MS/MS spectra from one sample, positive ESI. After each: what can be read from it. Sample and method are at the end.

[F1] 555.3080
strong (>30%): 85.029 [C4H5O2+] 91.889
medium (5-30%): 457.329 [C24H45N2O6+ (loss of C2H3NaOS)] 126.022 [C2H8NO3S+] 555.311 [C26H48N2NaO7S+ precursor] 81.070 [C6H9+] 91.054 [C7H7+] 144.102 [C7H14NO2+] 95.086 [C7H11+] 130.087 [C6H12NO2+] 537.119 179.781 470.556 184.814 143.086 [C11H11+] 551.338 98.965 389.234
-> Ion formula C26H48N2NaO7S+; adduct and structure open. This ion alone may not settle the call. (p = 0.94). Elutes at 4.2 min.

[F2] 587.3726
strong (>30%): 253.195 [C19H25+] 516.315 [C30H46NO4S+ (loss of H9NO3)] 335.273 [C17H39N2O2S+] 126.022 [C2H8NO3S+] 255.211 [C19H27+] 109.101 [C8H13+]
medium (5-30%): 145.102 [C11H13+] 517.320 254.198 391.300 121.101 [C9H13+] 161.132 [C12H17+] 213.164 [C16H21+] 262.111 [C11H20NO4S+] 159.117 [C12H15+] 147.117 [C11H15+] 133.101 [C10H13+] 185.133 [C14H17+]
-> C30H55N2O7S+; most likely C30H51NO7S as [M+NH4]+. No structure assigned. (p = 0.94). Elutes at 4.2 min.

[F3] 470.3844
strong (>30%): 399.326 [C27H43O2+ (loss of H9NO3)] 381.315 [C27H41O+ (loss of H11NO4)] 417.337 [C27H45O3+ (loss of 2 H2O + NH3)] 400.329 418.340
medium (5-30%): 109.101 [C8H13+] 145.102 [C11H13+] 382.318 159.117 [C12H15+] 81.070 [C6H9+] 227.180 [C17H23+] 95.086 [C7H11+] 98.984 91.889 241.195 [C18H25+] 253.195 [C19H25+] 119.086 [C9H11+] 133.102 [C10H13+]
-> C27H52NO5+; most likely C27H48O5 as [M+NH4]+. No structure assigned. Likely class: Steroids and steroid derivatives. (p = 0.95). Elutes at 4.1 min.
Candidates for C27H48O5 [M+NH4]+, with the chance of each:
  5beta-Bufol, CC(CCCC(C)(O)CO)C1CCC2C3C(O)CC4CC(O)CCC4(C)C3CC(O)C12C, p=0.14
  5b-Cholestane-3a,7a,12a,24,25-pentol, CC(CCC(O)C(C)(C)O)C1CCC2C3C(O)CC4CC(O)CCC4(C)C3CC(O)C12C, p=0.08
  5b-Cholestane-3a,7a,12a,23R,25-pentol, CC(CC(O)CC(C)(C)O)C1CCC2C3C(O)CC4CC(O)CCC4(C)C3CC(O)C12C, p=0.05
  5beta-cholestane-3alpha,7alpha,12alpha,24,26-pentol, CC(CO)C(O)CCC(C)C1CCC2C3C(O)CC4CC(O)CCC4(C)C3CC(O)C12C, p=0.04
  not listed, p=0.69

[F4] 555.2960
strong (>30%): 475.340 [C27H48NaO5+ (loss of SO3)]
medium (5-30%): 476.342 457.329 [C27H46NaO4+ (loss of H2O4S)] 267.211 502.299 377.283 159.117 [C12H15+] 126.022 95.086 [C7H11+] 213.164 [C16H21+] 109.101 [C8H13+] 253.195 [C19H25+] 439.317 145.101 [C11H13+] 81.070 [C6H9+] 220.144 119.086 [C9H11+] 105.070 [C8H9+]
-> C27H48NaO8S+; most likely C27H48O8S as [M+Na]+. No structure assigned. Likely class: Steroids and steroid derivatives. (p = 0.97). Elutes at 4.1 min.
Candidates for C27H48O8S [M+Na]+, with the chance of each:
  CC(CCCC(CO)COS(=O)(=O)O)C1CCC2C3C(O)CC4CC(O)CCC4(C)C3C(O)CC12C, p=0.06
  CC(C)C(O)CCC(C)C1CC(OS(=O)(=O)O)C2C3CC(O)C4(O)CC(O)CCC4(C)C3CCC12C, p=0.04
  5b-Cyprinol sulfate, CC(CCCC(CO)COS(=O)(=O)O)C1CCC2C3C(O)CC4CC(O)CCC4(C)C3CC(O)C12C, p=0.04
  not listed, p=0.86

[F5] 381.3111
strong (>30%): 363.300 [C22H39N2O2+ (loss of H2O)] 381.312 [C22H41N2O3+ precursor] 72.081 [C4H10N+]
medium (5-30%): 346.275 [C22H36NO2+ (loss of H2O + NH3)] 292.228 [C18H30NO2+ (loss of C4H11NO)] 364.304 151.076 [C9H11O2+] 91.888 275.201 69.070 [C5H9+] 163.075 [C10H11O2+] 147.117 [C11H15+] 293.231 91.891 95.086 [C7H11+] 109.102 [C8H13+] 347.277 83.086 [C6H11+]
-> Ion formula C22H41N2O3+; adduct and structure open. (p = 0.99). Elutes at 4.1 min.

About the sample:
Organism or sample type: Mus musculus
Acquired on: Q Exactive
Treatment: mono-colonized with Bacteroides salanitronis
Material: feces
Dataset: Mono-Colonized GF Reporter Mice
Tags: Germ-free, Mouse
Accession: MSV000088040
